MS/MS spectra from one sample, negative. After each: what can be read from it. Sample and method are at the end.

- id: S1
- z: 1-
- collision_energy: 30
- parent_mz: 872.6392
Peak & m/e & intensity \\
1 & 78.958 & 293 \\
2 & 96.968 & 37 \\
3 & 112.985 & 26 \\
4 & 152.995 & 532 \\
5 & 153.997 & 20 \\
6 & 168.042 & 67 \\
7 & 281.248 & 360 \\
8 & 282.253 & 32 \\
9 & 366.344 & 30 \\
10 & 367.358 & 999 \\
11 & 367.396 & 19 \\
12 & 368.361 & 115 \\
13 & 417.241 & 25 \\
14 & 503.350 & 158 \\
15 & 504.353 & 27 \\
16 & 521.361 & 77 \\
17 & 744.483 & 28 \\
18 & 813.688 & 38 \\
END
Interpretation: Composition C48H91NO10P-; not identified further. Class: Glycerophospholipids. (p = 0.99). Retention time: 905 s.
Peak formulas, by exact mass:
281.248: C18H33O2-
367.358: C24H47O2-
503.350: C27H52O6P-
521.361: C27H54O7P-

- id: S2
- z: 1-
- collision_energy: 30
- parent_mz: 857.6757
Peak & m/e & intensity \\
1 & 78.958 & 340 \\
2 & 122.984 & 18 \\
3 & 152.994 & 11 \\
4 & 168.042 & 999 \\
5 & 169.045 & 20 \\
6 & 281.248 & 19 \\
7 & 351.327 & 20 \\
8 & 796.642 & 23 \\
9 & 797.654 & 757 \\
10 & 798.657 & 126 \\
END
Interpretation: Level 3: SM 42:2;O2 | C47H93N2O6P | [M+HCOO]-. Retention time: 819 s.
Peak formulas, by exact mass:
168.042: C4H11NO4P-
797.654: C46H90N2O6P- (C2H4O2 lost)

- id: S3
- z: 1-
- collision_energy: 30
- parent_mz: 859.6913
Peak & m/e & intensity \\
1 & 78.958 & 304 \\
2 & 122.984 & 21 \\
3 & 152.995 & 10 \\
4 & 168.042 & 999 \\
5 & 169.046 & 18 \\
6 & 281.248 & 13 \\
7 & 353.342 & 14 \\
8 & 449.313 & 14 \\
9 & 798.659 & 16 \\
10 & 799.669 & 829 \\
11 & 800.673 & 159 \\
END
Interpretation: [M+HCOO]- of SM 42:1;O2, C47H95N2O6P (rule-based lipid annotation). Retention time: 890 s.
Peak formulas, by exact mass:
168.042: C4H11NO4P-
799.669: C46H92N2O6P- (C2H4O2 lost)

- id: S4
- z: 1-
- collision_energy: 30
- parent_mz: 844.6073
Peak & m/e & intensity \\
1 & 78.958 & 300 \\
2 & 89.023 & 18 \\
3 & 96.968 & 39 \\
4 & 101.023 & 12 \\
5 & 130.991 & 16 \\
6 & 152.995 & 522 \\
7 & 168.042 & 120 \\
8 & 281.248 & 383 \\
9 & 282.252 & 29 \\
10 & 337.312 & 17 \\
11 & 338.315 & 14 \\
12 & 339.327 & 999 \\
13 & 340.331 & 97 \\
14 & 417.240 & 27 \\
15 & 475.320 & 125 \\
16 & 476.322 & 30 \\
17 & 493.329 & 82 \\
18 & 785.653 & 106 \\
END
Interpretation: Likely formula C46H88NO10P ([M-H]-, ion C46H87NO10P-). Class: Glycerophospholipids. (p = 0.95). Retention time: 873 s.
Peak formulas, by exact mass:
152.995: C3H6O5P-
168.042: C4H11NO4P-
281.248: C18H33O2-
339.327: C22H43O2-
475.320: C25H48O6P-
493.329: C25H50O7P-

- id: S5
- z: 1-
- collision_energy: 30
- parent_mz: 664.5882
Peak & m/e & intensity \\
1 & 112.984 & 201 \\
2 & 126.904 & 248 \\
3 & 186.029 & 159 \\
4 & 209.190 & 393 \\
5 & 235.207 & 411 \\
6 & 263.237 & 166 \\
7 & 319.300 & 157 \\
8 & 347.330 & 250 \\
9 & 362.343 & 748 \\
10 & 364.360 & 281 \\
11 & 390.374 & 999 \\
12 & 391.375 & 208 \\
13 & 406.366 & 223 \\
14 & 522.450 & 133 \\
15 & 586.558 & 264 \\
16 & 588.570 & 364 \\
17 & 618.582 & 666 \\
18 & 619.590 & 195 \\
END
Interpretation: Level 4: C41H78NO5-. Retention time: 827 s.
Peak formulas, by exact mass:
209.190: C14H25O-
235.207: C16H27O-
263.237: C18H31O-
319.300: C22H39O-
362.343: C24H44NO-
364.360: C24H46NO-
390.374: C26H48NO-
522.450: C32H60NO4-
586.558: C39H72NO2- (C2H6O3 lost)
588.570: C39H74NO2- (C2H4O3 lost)
618.582: C40H76NO3- (CH2O2 lost)

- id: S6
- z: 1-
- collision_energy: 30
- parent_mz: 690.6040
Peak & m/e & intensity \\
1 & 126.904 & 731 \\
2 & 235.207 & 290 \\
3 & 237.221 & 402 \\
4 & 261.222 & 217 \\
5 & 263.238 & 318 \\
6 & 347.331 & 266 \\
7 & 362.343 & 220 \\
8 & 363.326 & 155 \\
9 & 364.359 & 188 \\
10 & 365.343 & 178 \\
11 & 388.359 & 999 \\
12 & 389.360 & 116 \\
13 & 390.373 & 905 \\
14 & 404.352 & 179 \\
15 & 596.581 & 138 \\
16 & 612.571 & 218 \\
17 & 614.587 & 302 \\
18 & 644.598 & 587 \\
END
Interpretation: Composition C43H80NO5-; not identified further. Class: Sphingolipids. (p = 0.99). Retention time: 855 s.
Peak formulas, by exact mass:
235.207: C16H27O-
237.221: C16H29O-
261.222: C18H29O-
263.238: C18H31O-
347.331: C24H43O-
362.343: C24H44NO-
363.326: C24H43O2-
364.359: C24H46NO-
365.343: C24H45O2-
388.359: C26H46NO-
390.373: C26H48NO-
404.352: C26H46NO2-
612.571: C41H74NO2- (C2H6O3 lost)
614.587: C41H76NO2- (C2H4O3 lost)
644.598: C42H78NO3- (CH2O2 lost)

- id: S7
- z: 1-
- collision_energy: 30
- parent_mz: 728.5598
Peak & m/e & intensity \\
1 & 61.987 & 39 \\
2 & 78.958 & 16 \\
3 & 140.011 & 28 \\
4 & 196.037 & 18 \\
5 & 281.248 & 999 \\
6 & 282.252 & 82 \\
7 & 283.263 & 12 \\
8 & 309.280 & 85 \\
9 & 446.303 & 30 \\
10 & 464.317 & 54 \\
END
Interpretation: Likely formula C41H80NO7P ([M-H]-, ion C41H79NO7P-). Class: Glycerophospholipids. (p = 0.99). Retention time: 857 s.
Peak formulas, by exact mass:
281.248: C18H33O2-
309.280: C20H37O2-

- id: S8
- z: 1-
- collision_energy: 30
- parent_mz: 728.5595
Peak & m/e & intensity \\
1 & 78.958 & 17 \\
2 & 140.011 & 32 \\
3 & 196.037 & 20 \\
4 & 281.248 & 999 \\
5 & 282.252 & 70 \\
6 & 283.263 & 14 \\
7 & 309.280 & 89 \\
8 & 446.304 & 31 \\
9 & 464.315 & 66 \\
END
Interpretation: Likely formula C41H80NO7P ([M-H]-, ion C41H79NO7P-). Class: Glycerophospholipids. (p = 0.99). Retention time: 845 s.
Peak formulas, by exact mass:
281.248: C18H33O2-
309.280: C20H37O2-
464.315: C23H47NO6P-

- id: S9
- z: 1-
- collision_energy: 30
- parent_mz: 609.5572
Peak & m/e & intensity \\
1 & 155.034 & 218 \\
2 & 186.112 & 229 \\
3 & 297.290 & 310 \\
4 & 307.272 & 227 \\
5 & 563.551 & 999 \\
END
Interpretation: Composition C37H73N2O4-; not identified further. Class: Fatty Acyls. (p = 0.97). Retention time: 824 s.
Peak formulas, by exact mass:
155.034: C7H7O4-
186.112: C9H16NO3-
297.290: C18H37N2O-
563.551: C36H71N2O2- (CH2O2 lost)

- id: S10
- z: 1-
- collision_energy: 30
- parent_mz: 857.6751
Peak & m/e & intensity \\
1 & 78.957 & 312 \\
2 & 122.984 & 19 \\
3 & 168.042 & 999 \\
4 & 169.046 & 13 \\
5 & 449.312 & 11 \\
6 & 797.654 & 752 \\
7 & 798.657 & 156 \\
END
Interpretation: sphingomyelin; SM 42:2;O2; C47H93N2O6P; [M+HCOO]-. Retention time: 855 s.
Peak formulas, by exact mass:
168.042: C4H11NO4P-
797.654: C46H90N2O6P- (C2H4O2 lost)

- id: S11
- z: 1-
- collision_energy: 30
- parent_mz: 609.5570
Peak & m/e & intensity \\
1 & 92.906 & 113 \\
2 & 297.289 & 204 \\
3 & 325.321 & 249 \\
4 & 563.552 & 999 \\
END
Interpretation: Composition C37H73N2O4-; not identified further. Class: Fatty Acyls. (p = 1.00). Retention time: 835 s.
Peak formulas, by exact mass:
325.321: C20H41N2O-
563.552: C36H71N2O2- (CH2O2 lost)

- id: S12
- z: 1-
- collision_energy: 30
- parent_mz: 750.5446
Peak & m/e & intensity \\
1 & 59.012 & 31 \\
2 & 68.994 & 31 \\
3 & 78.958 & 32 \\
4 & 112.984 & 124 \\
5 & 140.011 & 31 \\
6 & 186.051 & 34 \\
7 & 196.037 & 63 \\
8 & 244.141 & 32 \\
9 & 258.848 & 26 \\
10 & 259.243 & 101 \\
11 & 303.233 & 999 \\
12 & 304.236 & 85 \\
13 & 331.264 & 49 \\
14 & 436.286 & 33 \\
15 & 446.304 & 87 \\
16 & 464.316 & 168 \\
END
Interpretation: Likely formula C43H78NO7P ([M-H]-, ion C43H77NO7P-). Class: Glycerophospholipids. (p = 0.97). Retention time: 822 s.
Peak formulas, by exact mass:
196.037: C5H11NO5P-
259.243: C19H31-
303.233: C20H31O2-
331.264: C22H35O2-
446.304: C23H45NO5P-
464.316: C23H47NO6P-

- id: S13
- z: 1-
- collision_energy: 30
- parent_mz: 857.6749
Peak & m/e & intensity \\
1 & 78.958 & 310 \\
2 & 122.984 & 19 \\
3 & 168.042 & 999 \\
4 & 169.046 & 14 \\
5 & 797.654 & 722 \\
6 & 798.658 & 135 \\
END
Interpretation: Lipid: SM 42:2;O2 (C47H93N2O6P, [M+HCOO]-). Sum composition; the individual chains are not resolved. Retention time: 843 s.
Peak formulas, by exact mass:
168.042: C4H11NO4P-
797.654: C46H90N2O6P- (C2H4O2 lost)

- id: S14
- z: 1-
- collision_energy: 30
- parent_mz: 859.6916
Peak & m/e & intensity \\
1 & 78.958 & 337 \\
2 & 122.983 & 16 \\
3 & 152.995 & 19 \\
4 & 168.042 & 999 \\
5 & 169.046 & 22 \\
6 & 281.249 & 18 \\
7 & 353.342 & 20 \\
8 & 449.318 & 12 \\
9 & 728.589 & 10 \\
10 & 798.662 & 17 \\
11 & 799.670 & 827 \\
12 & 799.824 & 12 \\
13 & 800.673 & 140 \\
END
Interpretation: Lipid: SM 42:1;O2 (C47H95N2O6P, [M+HCOO]-). Retention time: 902 s.
Peak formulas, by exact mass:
168.042: C4H11NO4P-
799.670: C46H92N2O6P- (C2H4O2 lost)

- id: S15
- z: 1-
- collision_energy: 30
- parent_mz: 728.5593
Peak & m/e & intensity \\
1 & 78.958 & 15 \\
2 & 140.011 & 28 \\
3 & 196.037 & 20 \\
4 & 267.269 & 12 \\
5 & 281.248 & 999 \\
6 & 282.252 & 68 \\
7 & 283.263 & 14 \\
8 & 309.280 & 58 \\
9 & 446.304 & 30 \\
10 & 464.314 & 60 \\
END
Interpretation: Likely formula C41H80NO7P ([M-H]-, ion C41H79NO7P-). Class: Glycerophospholipids. (p = 0.99). Retention time: 833 s.
Peak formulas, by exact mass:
281.248: C18H33O2-
309.280: C20H37O2-
464.314: C23H47NO6P-

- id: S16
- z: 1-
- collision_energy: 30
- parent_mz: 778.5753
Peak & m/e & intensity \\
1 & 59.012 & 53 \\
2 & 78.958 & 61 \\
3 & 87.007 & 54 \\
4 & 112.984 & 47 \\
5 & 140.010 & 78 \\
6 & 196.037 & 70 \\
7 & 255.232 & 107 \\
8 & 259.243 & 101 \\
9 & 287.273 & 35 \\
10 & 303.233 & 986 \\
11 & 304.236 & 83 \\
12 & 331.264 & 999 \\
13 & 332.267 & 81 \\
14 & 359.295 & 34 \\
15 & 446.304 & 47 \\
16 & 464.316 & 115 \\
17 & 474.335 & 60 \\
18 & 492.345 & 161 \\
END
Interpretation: Composition C45H81NO7P-; not identified further. Class: Glycerophospholipids. (p = 1.00). Retention time: 830 s.
Peak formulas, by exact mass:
196.037: C5H11NO5P-
255.232: C16H31O2-
259.243: C19H31-
303.233: C20H31O2-
331.264: C22H35O2-
446.304: C23H45NO5P-
464.316: C23H47NO6P-
474.335: C25H49NO5P-
492.345: C25H51NO6P-

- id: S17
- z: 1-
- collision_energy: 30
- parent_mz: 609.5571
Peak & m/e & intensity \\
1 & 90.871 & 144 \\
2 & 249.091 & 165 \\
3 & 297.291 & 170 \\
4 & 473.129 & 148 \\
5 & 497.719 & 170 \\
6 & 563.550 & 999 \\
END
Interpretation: Composition C37H73N2O4-; not identified further. Class: Fatty Acyls. (p = 0.92). Retention time: 858 s.
Peak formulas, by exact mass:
297.291: C18H37N2O-
563.550: C36H71N2O2- (CH2O2 lost)

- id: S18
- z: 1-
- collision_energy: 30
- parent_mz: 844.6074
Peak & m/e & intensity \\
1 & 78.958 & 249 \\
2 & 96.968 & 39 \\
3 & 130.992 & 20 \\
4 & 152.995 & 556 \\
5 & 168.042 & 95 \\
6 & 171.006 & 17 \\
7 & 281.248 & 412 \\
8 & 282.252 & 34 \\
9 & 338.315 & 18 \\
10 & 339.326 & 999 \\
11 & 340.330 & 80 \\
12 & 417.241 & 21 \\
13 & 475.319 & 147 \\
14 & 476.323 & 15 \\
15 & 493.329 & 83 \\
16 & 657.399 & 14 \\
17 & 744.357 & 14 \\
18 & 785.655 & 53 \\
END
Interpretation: Likely formula C46H88NO10P ([M-H]-, ion C46H87NO10P-). Class: Glycerophospholipids. (p = 0.95). Retention time: 885 s.
Peak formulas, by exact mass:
168.042: C4H11NO4P-
281.248: C18H33O2-
339.326: C22H43O2-
475.319: C25H48O6P-
493.329: C25H50O7P-

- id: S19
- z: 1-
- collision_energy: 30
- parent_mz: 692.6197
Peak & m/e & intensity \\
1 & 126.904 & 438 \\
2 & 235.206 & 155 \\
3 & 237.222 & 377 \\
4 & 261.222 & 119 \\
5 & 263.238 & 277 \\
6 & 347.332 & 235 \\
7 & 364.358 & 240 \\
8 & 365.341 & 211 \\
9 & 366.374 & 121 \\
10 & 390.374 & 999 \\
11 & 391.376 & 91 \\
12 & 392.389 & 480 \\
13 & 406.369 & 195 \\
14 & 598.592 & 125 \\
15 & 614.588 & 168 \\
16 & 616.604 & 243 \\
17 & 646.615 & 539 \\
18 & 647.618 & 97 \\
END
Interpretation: Composition C43H82NO5-; not identified further. Class: Sphingolipids. (p = 1.00). Retention time: 892 s.
Peak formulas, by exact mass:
235.206: C16H27O-
237.222: C16H29O-
261.222: C18H29O-
263.238: C18H31O-
347.332: C24H43O-
364.358: C24H46NO-
365.341: C24H45O2-
366.374: C24H48NO-
390.374: C26H48NO-
392.389: C26H50NO-
406.369: C26H48NO2-
598.592: C41H76NO- (C2H6O4 lost)
614.588: C41H76NO2- (C2H6O3 lost)
616.604: C41H78NO2- (C2H4O3 lost)
646.615: C42H80NO3- (CH2O2 lost)

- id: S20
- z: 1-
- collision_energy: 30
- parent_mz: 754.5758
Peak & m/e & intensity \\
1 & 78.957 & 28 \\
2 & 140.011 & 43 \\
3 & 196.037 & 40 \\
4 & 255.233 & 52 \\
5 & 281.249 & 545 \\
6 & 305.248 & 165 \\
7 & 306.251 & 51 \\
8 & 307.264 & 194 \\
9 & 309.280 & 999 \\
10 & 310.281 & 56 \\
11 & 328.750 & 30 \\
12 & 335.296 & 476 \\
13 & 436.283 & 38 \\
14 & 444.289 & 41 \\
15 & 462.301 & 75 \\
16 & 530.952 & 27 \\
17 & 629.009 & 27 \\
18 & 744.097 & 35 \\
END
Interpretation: Likely formula C43H82NO7P ([M-H]-, ion C43H81NO7P-). Class: Glycerophospholipids. (p = 0.98). Retention time: 815 s.
Peak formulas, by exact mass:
140.011: C2H7NO4P-
255.233: C16H31O2-
281.249: C18H33O2-
305.248: C20H33O2-
307.264: C20H35O2-
309.280: C20H37O2-
335.296: C22H39O2-
444.289: C23H43NO5P-

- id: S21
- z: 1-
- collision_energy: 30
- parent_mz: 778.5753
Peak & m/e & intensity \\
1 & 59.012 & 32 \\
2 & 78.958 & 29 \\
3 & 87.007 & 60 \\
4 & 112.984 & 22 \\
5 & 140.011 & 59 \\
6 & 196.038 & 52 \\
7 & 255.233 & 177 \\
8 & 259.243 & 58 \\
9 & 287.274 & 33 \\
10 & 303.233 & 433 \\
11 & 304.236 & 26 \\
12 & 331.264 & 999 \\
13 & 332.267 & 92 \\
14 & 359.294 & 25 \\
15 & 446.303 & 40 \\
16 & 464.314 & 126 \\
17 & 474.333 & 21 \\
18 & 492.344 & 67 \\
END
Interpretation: Composition C45H81NO7P-; not identified further. Class: Glycerophospholipids. (p = 1.00). Retention time: 842 s.
Peak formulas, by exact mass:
196.038: C5H11NO5P-
255.233: C16H31O2-
259.243: C19H31-
303.233: C20H31O2-
331.264: C22H35O2-
446.303: C23H45NO5P-
464.314: C23H47NO6P-
492.344: C25H51NO6P-

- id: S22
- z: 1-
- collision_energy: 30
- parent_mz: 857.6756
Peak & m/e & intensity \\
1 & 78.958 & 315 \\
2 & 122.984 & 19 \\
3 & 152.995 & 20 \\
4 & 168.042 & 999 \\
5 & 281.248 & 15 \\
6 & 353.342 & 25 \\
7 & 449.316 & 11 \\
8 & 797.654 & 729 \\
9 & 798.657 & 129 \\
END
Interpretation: sphingomyelin; SM 42:2;O2; C47H93N2O6P; [M+HCOO]-. Retention time: 867 s.
Peak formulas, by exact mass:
168.042: C4H11NO4P-
797.654: C46H90N2O6P- (C2H4O2 lost)

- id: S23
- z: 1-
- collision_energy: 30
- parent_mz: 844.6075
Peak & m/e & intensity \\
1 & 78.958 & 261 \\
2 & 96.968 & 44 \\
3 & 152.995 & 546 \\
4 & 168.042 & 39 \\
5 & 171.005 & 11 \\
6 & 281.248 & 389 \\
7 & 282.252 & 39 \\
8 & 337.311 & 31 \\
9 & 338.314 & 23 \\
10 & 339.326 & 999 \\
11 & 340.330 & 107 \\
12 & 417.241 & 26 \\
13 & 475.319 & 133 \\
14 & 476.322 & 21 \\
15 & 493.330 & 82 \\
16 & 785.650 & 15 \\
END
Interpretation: Composition C46H87NO10P-; not identified further. Class: Glycerophospholipids. (p = 0.99). Retention time: 849 s.
Peak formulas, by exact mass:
281.248: C18H33O2-
339.326: C22H43O2-
475.319: C25H48O6P-
493.330: C25H50O7P-

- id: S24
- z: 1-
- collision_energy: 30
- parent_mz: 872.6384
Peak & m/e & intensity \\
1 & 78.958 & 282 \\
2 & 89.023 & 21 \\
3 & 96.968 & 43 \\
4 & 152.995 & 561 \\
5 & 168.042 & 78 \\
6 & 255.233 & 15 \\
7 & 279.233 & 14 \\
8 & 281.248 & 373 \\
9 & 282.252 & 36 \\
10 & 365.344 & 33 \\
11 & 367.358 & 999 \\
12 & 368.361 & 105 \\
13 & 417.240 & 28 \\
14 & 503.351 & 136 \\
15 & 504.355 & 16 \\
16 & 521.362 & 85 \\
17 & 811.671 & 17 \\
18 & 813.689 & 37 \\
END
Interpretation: Composition C48H91NO10P-; not identified further. Class: Glycerophospholipids. (p = 0.99). Retention time: 882 s.
Peak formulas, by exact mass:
152.995: C3H6O5P-
168.042: C4H11NO4P-
281.248: C18H33O2-
367.358: C24H47O2-
503.351: C27H52O6P-
521.362: C27H54O7P-

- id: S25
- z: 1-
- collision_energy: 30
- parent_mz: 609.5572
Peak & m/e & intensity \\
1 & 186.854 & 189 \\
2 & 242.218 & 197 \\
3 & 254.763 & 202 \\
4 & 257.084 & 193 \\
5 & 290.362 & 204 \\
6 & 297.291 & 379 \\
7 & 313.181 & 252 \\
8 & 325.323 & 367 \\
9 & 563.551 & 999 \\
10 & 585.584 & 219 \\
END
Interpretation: Composition C37H73N2O4-; not identified further. Class: Fatty Acyls. (p = 1.00). Retention time: 870 s.
Peak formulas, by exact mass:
297.291: C18H37N2O-
325.323: C20H41N2O-
563.551: C36H71N2O2- (CH2O2 lost)

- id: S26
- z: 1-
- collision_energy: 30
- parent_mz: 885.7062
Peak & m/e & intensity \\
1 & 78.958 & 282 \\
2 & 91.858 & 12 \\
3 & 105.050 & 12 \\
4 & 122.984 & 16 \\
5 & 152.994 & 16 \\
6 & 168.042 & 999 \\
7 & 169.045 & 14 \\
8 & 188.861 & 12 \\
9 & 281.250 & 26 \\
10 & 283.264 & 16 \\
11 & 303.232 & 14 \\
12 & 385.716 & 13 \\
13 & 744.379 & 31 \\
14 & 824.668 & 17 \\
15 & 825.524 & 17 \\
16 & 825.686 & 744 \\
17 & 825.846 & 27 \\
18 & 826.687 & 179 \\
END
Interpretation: Lipid: SM 44:2;O2 (C49H97N2O6P, [M+HCOO]-). Sum composition; the individual chains are not resolved. Retention time: 882 s.
Peak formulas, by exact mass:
168.042: C4H11NO4P-
825.686: C48H94N2O6P- (C2H4O2 lost)

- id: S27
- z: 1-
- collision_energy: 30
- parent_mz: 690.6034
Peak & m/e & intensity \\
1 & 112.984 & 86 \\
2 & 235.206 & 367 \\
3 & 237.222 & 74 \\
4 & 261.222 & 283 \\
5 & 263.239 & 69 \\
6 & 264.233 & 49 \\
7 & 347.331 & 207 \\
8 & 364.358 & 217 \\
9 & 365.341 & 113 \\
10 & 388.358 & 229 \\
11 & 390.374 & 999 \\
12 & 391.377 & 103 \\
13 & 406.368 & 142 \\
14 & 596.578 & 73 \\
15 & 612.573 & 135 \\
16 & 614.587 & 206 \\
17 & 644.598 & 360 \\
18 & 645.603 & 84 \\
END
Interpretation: Composition C43H80NO5-; not identified further. (p = 1.00). Retention time: 830 s.
Peak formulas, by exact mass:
235.206: C16H27O-
237.222: C16H29O-
261.222: C18H29O-
263.239: C18H31O-
264.233: C17H30NO-
347.331: C24H43O-
364.358: C24H46NO-
365.341: C24H45O2-
388.358: C26H46NO-
390.374: C26H48NO-
406.368: C26H48NO2-
596.578: C41H74NO- (C2H6O4 lost)
612.573: C41H74NO2- (C2H6O3 lost)
614.587: C41H76NO2- (C2H4O3 lost)
644.598: C42H78NO3- (CH2O2 lost)

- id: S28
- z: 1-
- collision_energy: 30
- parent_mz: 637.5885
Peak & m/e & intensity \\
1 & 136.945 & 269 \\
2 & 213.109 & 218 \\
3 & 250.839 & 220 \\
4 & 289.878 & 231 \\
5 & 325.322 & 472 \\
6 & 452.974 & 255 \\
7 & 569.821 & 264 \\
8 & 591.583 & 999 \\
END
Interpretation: Composition C39H77N2O4-; not identified further. (p = 0.93). Retention time: 860 s.
Peak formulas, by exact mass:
325.322: C20H41N2O-
591.583: C38H75N2O2- (CH2O2 lost)

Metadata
Source: Homo sapiens
Instrument: Thermo LTQ XL
Material: lung tissue
Method: reversed phase C18 UPLC, LTQ XL
This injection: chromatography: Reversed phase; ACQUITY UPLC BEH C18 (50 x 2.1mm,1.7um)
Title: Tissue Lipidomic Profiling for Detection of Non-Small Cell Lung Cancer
